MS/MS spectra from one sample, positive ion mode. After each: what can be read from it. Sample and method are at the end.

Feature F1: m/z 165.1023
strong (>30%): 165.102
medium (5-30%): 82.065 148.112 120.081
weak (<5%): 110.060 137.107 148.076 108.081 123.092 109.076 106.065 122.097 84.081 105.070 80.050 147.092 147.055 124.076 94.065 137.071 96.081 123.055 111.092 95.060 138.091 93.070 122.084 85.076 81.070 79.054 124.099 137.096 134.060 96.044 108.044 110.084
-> The ion is C9H13N2O+. Estimated probability 0.93. Elutes at 1.8 min.
Peaks: m/z 79.054 C6H7+; m/z 80.050 C5H6N+; m/z 81.070 C6H9+; m/z 82.065 C5H8N+; m/z 84.081 C5H10N+; m/z 85.076 C4H9N2+; m/z 93.070 C7H9+; m/z 94.065 C6H8N+; m/z 95.060 C5H7N2+; m/z 96.081 C6H10N+; m/z 105.070 C8H9+; m/z 106.065 C7H8N+; m/z 108.081 C7H10N+; m/z 109.076 C6H9N2+; m/z 110.060 C6H8NO+; m/z 111.092 C6H11N2+; m/z 120.081 C8H10N+; m/z 122.097 C8H12N+; m/z 123.055 C6H7N2O+; m/z 123.092 C7H11N2+; m/z 124.076 C7H10NO+; m/z 134.060 C8H8NO+; m/z 137.071 C7H9N2O+; m/z 137.107 C8H13N2+; m/z 138.091 C8H12NO+; m/z 147.092 C9H11N2+; m/z 148.076 C9H10NO+; m/z 165.102 C9H13N2O+ precursor

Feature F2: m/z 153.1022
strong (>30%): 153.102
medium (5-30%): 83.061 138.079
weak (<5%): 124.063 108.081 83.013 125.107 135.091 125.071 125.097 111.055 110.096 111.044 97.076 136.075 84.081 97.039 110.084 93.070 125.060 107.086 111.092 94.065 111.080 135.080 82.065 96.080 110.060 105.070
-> The ion is C8H13N2O+. Estimated probability 1.00. Elutes at 1.9 min.
Peaks: m/z 82.065 C5H8N+; m/z 83.061 C4H7N2+; m/z 84.081 C5H10N+; m/z 93.070 C7H9+; m/z 94.065 C6H8N+; m/z 96.080 C6H10N+; m/z 97.039 C4H5N2O+; m/z 97.076 C5H9N2+; m/z 108.081 C7H10N+; m/z 110.060 C6H8NO+; m/z 110.096 C7H12N+; m/z 111.055 C5H7N2O+; m/z 111.080 C7H11O+; m/z 111.092 C6H11N2+; m/z 124.063 C6H8N2O+•; m/z 125.071 C6H9N2O+; m/z 125.107 C7H13N2+; m/z 135.091 C8H11N2+; m/z 136.075 C8H10NO+; m/z 138.079 C7H10N2O+•; m/z 153.102 C8H13N2O+ precursor

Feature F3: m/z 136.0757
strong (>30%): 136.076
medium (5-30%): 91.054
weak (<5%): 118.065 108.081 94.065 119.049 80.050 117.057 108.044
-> The ion is C8H10NO+. Estimated probability 1.00. Elutes at 1.9 min.
Peaks: m/z 80.050 C5H6N+; m/z 91.054 C7H7+; m/z 94.065 C6H8N+; m/z 108.044 C6H6NO+; m/z 108.081 C7H10N+; m/z 118.065 C8H8N+; m/z 119.049 C8H7O+; m/z 136.076 C8H10NO+ precursor

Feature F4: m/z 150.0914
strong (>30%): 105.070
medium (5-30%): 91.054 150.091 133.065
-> The ion is C9H12NO+. Likely class: Benzene and substituted derivatives. Estimated probability 1.00. Elutes at 2.1 min.
Peaks: m/z 91.054 C7H7+; m/z 105.070 C8H9+; m/z 133.065 C9H9O+; m/z 150.091 C9H12NO+ precursor

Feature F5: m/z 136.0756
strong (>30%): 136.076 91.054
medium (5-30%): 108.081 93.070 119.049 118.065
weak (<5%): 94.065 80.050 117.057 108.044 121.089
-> The ion is C8H10NO+. Estimated probability 1.00. Elutes at 2.1 min.
Peaks: m/z 80.050 C5H6N+; m/z 91.054 C7H7+; m/z 93.070 C7H9+; m/z 94.065 C6H8N+; m/z 108.081 C7H10N+; m/z 118.065 C8H8N+; m/z 119.049 C8H7O+; m/z 136.076 C8H10NO+ precursor

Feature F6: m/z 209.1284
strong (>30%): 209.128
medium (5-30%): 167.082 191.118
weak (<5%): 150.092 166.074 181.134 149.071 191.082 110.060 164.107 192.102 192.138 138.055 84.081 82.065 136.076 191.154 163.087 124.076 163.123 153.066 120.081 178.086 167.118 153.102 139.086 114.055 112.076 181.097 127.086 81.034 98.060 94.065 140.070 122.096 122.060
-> The ion is C11H17N2O2+. Estimated probability 0.91. Elutes at 2.0 min.
Peaks: m/z 81.034 C5H5O+; m/z 82.065 C5H8N+; m/z 84.081 C5H10N+; m/z 94.065 C6H8N+; m/z 98.060 C5H8NO+; m/z 110.060 C6H8NO+; m/z 112.076 C6H10NO+; m/z 114.055 C5H8NO2+; m/z 120.081 C8H10N+; m/z 122.060 C7H8NO+; m/z 122.096 C8H12N+; m/z 124.076 C7H10NO+; m/z 127.086 C6H11N2O+; m/z 136.076 C8H10NO+; m/z 138.055 C7H8NO2+; m/z 139.086 C7H11N2O+; m/z 140.070 C7H10NO2+; m/z 149.071 C8H9N2O+; m/z 150.092 C9H12NO+; m/z 153.066 C7H9N2O2+; m/z 153.102 C8H13N2O+; m/z 163.087 C9H11N2O+; m/z 163.123 C10H15N2+; m/z 164.107 C10H14NO+; m/z 166.074 C8H10N2O2+•; m/z 167.082 C8H11N2O2+; m/z 167.118 C9H15N2O+; m/z 178.086 C10H12NO2+; m/z 181.097 C9H13N2O2+; m/z 181.134 C10H17N2O+; m/z 191.118 C11H15N2O+; m/z 192.102 C11H14NO2+; m/z 209.128 C11H17N2O2+ precursor

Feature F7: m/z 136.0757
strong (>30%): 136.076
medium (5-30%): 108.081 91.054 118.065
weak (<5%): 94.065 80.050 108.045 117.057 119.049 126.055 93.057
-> The ion is C8H10NO+. Estimated probability 1.00. Elutes at 2.0 min.
Peaks: m/z 80.050 C5H6N+; m/z 91.054 C7H7+; m/z 94.065 C6H8N+; m/z 108.045 C6H6NO+; m/z 108.081 C7H10N+; m/z 118.065 C8H8N+; m/z 119.049 C8H7O+; m/z 136.076 C8H10NO+ precursor

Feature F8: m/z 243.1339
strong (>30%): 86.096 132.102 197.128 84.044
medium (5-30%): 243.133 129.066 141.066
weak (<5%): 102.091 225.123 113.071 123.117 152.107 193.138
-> Ion C11H19N2O4+, likely [M+H]+ of C11H18N2O4; structure open. Likely class: Carboxylic acids and derivatives. Estimated probability 0.83. Elutes at 1.8 min.
Peaks: m/z 84.044 C4H6NO+; m/z 86.096 C5H12N+; m/z 102.091 C5H12NO+; m/z 129.066 C5H9N2O2+; m/z 132.102 C6H14NO2+; m/z 141.066 C6H9N2O2+; m/z 197.128 C10H17N2O2+; m/z 243.133 C11H19N2O4+ precursor
Chance of each structure for C11H18N2O4 [M+H]+: 3-(5-butan-2-yl-3,6-dioxopiperazin-2-yl)propanoic acid, CCC(C)C1NC(=O)C(CCC(=O)O)NC1=O (0.07); PyroglutamylIsoleucine, CCC(C)C(NC(=O)C1CCC(=O)N1)C(=O)O (0.06); Pyroglutamylleucine, CC(C)CC(NC(=O)C1CCC(=O)N1)C(=O)O (0.05); other (0.82)

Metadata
Species: Homo sapiens
Mass spectrometer: Q Exactive
Material: tooth powder
Method: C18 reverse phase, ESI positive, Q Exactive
Extract: methanol-water (1:1)
Clinical group: no disease reported
Data set: phase2 1000 teeth
